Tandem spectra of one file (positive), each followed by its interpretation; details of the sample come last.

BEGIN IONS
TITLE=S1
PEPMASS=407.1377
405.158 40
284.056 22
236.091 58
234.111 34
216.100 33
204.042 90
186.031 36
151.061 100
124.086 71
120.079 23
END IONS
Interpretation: No annotation. Observed at 4.1 min.

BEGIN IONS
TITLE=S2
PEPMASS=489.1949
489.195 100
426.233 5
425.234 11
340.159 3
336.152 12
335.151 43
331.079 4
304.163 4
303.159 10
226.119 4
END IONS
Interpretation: Unassigned. Observed at 4.2 min.

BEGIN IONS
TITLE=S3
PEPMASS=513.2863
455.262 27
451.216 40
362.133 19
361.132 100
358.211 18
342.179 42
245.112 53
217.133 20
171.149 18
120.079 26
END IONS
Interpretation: Unknown. Observed at 4.3 min.

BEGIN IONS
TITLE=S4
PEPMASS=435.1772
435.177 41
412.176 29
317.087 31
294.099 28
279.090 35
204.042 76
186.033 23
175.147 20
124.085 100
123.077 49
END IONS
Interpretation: Unassigned. Observed at 5.0 min.

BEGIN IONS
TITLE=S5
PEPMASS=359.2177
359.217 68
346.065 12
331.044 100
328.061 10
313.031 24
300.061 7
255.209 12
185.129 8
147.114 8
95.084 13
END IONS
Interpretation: No annotation. Observed at 5.3 min.

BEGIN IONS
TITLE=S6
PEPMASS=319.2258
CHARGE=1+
273.221 7 C19H29O+ (loss of CH2O2)
221.152 48 C14H21O2+ (loss of C6H10O)
176.150 13
175.147 100 C13H19+ (loss of C7H12O3)
159.116 8 C12H15+ (loss of C8H16O3)
147.115 18 C11H15+ (loss of C9H16O3)
133.100 18 C10H13+ (loss of C10H18O3)
121.100 10 C9H13+ (loss of C11H18O3)
119.084 24 C9H11+
105.069 9 C8H9+
END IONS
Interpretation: The ion is C20H31O3+. Observed at 5.3 min.

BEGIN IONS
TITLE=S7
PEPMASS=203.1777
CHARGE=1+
161.129 45 C12H17+ (loss of C3H6)
159.114 43 C12H15+ (loss of C3H8)
147.115 83 C11H15+ (loss of C4H8)
145.100 53 C11H13+ (loss of C4H10)
133.099 74 C10H13+ (loss of C5H10)
131.084 43 C10H11+ (loss of C5H12)
119.084 100 C9H11+ (loss of C6H12)
107.085 33 C8H11+ (loss of C7H12)
105.069 91 C8H9+ (loss of C7H14)
91.054 37 C7H7+ (loss of C8H16)
END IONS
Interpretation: The ion is C15H23+. Observed at 5.3 min.

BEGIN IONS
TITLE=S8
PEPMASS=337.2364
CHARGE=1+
255.210 46 C19H27+ (loss of CH6O4)
175.146 42 C13H19+ (loss of C7H14O4)
173.130 37 C13H17+ (loss of C7H16O4)
161.131 37 C12H17+ (loss of C8H16O4)
159.115 39 C12H15+ (loss of C8H18O4)
147.115 100 C11H15+ (loss of C9H18O4)
145.100 46 C11H13+ (loss of C9H20O4)
133.100 45 C10H13+
121.099 49 C9H13+
119.085 42 C9H11+
END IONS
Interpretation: The ion is C20H33O4+. Observed at 5.5 min.

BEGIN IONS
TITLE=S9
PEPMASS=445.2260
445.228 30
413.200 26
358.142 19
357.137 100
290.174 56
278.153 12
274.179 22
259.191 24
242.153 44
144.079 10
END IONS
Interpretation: No confident match or formula. Observed at 6.4 min.

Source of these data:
Acquired on: maXis
Sample: method: C18 reverse phase UHPLC, maXis Impact HD, ESI positive, LC-MS/MS; run type: blank
Project: GFOP - Food - Italy - Italy plate1
Keywords: food, Italy
MassIVE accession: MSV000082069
